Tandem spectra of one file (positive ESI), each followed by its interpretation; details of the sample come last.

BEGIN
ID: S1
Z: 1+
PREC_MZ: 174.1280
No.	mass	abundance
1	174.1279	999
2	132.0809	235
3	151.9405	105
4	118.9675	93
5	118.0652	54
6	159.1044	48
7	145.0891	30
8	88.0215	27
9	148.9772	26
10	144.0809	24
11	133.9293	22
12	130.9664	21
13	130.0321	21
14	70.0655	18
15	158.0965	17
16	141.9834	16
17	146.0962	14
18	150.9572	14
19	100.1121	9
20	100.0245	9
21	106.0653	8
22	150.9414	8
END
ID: The ion is C12H16N+. (p = 1.00). Observed at 11.9 min.
Assigned peaks: 70.0655: C4H8N+ | 118.0652: C8H8N+ (C4H8 lost) | 132.0809: C9H10N+ (C3H6 lost) | 144.0809: C10H10N+ (C2H6 lost) | 145.0891: C10H11N+• | 146.0962: C10H12N+ (C2H4 lost) | 158.0965: C11H12N+ (CH4 lost) | 159.1044: C11H13N+• | 174.1279: precursor
Structure candidates for C12H15N [M+H]+, most likely first: 0.21 2,2,4-Trimethyl-1,2-dihydroquinoline, CC1=CC(C)(C)Nc2ccccc21 | 0.79 none of these

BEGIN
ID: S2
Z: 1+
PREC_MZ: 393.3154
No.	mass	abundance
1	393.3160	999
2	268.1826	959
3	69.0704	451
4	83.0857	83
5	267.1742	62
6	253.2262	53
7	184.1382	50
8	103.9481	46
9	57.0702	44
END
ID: The ion is C28H41O+. Class: Steroids and steroid derivatives. (p = 0.91). Observed at 9.4 min.
Assigned peaks: 57.0702: C4H9+ | 69.0704: C5H9+ | 83.0857: C6H11+ | 267.1742: C19H23O+ | 268.1826: C19H24O+• | 393.3160: precursor

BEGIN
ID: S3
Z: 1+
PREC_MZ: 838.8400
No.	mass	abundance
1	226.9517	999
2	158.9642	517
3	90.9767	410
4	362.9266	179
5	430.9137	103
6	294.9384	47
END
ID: Not annotated. Observed at 11.8 min.

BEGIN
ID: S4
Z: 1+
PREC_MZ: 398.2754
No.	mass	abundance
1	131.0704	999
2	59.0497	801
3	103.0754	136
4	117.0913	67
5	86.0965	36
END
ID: C18H40NO8+; most likely C18H36O8 as [M+NH4]+. No structure assigned. Class: Organooxygen compounds. (p = 0.99). Observed at 3.9 min.
Assigned peaks: 59.0497: C3H7O+ | 103.0754: C5H11O2+ | 117.0913: C6H13O2+ | 131.0704: C6H11O3+
Structure candidates for C18H36O8 [M+NH4]+, most likely first: 0.20 CC(O)COC(C)COC(C)COC(C)COC(C)COC(C)C(=O)O (in silico) | 0.03 CC(O)COC(C)COC(C)COC(C)C(=O)OC(C)COC(C)CO | 0.77 none of these

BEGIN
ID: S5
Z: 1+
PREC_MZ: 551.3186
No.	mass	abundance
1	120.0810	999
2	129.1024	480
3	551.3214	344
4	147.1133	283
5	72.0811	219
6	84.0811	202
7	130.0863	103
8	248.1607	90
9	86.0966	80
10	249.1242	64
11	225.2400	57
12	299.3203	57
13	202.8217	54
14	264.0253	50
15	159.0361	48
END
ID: The ion is C26H43N6O7+. Class: Polypeptides. (p = 0.91). Observed at 0.6 min.
Assigned peaks: 72.0811: C4H10N+ | 84.0811: C5H10N+ | 86.0966: C5H12N+ | 120.0810: C8H10N+ | 129.1024: C6H13N2O+ | 130.0863: C6H12NO2+ | 147.1133: C6H15N2O2+ | 248.1607: C10H22N3O4+ | 249.1242: C13H17N2O3+ | 264.0253: C10H6N3O6+ | 551.3214: precursor

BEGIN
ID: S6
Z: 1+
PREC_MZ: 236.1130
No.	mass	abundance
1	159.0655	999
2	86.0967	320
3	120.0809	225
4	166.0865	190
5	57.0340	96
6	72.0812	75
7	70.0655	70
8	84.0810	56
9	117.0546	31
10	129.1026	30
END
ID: The ion is C9H18NO6+. (p = 1.00). Observed at 0.7 min.
Assigned peaks: 57.0340: C3H5O+ | 159.0655: C7H11O4+ (C2H7NO2 lost)

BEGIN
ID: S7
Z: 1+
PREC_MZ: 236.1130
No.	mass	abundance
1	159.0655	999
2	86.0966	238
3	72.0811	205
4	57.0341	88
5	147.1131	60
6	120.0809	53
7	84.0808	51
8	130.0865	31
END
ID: The ion is C9H18NO6+. (p = 1.00). Observed at 1.2 min.
Assigned peaks: 57.0341: C3H5O+ | 159.0655: C7H11O4+ (C2H7NO2 lost)

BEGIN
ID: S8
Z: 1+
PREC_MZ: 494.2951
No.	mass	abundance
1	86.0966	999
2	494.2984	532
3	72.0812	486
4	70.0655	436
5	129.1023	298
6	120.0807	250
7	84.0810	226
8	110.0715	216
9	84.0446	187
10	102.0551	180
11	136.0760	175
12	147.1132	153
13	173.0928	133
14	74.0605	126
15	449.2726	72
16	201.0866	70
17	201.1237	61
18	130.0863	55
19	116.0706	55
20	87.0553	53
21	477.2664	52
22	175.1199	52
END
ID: C22H41N5NaO6+; most likely C22H41N5O6 as [M+Na]+. No structure assigned. Another ion of the same compound would help confirm this. (p = 0.90). Observed at 2.3 min.
Assigned peaks: 70.0655: C4H8N+ | 72.0812: C4H10N+ | 74.0605: C3H8NO+ | 84.0446: C4H6NO+ | 84.0810: C5H10N+ | 86.0966: C5H12N+ | 87.0553: C3H7N2O+ | 102.0551: C4H8NO2+ | 110.0715: C5H8N3+ | 116.0706: C5H10NO2+ | 120.0807: C8H10N+ | 129.1023: C6H13N2O+ | 130.0863: C6H12NO2+ | 136.0760: C8H10NO+ | 147.1132: C6H15N2O2+ | 173.0928: C7H13N2O3+ | 201.0866: C8H13N2O4+ | 201.1237: C9H17N2O3+ | 449.2726: C21H38N4NaO5+ (CH3NO lost) | 494.2984: precursor

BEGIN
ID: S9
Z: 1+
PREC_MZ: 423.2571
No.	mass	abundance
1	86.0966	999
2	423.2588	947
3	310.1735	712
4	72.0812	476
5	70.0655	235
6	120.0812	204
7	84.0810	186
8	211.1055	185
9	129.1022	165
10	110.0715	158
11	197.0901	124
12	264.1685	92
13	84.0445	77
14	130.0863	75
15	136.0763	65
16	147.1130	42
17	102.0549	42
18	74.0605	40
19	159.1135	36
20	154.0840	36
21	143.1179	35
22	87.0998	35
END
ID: C19H36N4NaO5+; most likely C19H36N4O5 as [M+Na]+. No structure assigned. Class: Polypeptides. (p = 0.96). Observed at 3.1 min.
Assigned peaks: 70.0655: C4H8N+ | 72.0812: C4H10N+ | 74.0605: C3H8NO+ | 84.0445: C4H6NO+ | 84.0810: C5H10N+ | 86.0966: C5H12N+ | 102.0549: C4H8NO2+ | 110.0715: C5H8N3+ | 120.0812: C8H10N+ | 129.1022: C6H13N2O+ | 130.0863: C6H12NO2+ | 136.0763: C8H10NO+ | 147.1130: C6H15N2O2+ | 197.0901: C7H14N2NaO3+ | 211.1055: C8H16N2NaO3+ | 264.1685: C12H23N3NaO2+ | 310.1735: C13H25N3NaO4+ | 423.2588: precursor

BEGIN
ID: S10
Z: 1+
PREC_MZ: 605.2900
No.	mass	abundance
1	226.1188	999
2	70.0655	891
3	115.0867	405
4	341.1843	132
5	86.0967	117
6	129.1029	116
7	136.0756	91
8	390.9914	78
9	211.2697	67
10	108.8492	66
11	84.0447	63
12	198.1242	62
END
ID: C28H41N6O9+; most likely C28H40N6O9 as [M+H]+. No structure assigned. Class: Polypeptides. (p = 0.97). Observed at 0.6 min.
Assigned peaks: 70.0655: C4H8N+ | 84.0447: C4H6NO+ | 86.0967: C5H12N+ | 115.0867: C5H11N2O+ | 129.1029: C6H13N2O+ | 136.0756: C8H10NO+ | 198.1242: C9H16N3O2+ | 226.1188: C10H16N3O3+
Structure candidates for C28H40N6O9 [M+H]+, most likely first: 0.08 CC(O)C(N)C(=O)NC(Cc1ccc(O)cc1)C(=O)N1CCCC1C(=O)NC(CCC(N)=O)C(=O)N1CCCC1C(=O)O (in silico) | 0.04 CC(O)C(NC(=O)C(N)Cc1ccc(O)cc1)C(=O)N1CCCC1C(=O)NC(CCC(N)=O)C(=O)N1CCCC1C(=O)O (in silico) | 0.88 none of these

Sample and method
Sample origin: Mus musculus
MS platform: Q Exactive
Preparation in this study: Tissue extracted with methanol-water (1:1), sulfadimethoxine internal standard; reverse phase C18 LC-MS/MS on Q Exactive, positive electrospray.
Material: caecum
Method: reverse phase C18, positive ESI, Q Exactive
Extract: methanol-water (1:1)
Title: ABX 3D Mouse Plates 1-16
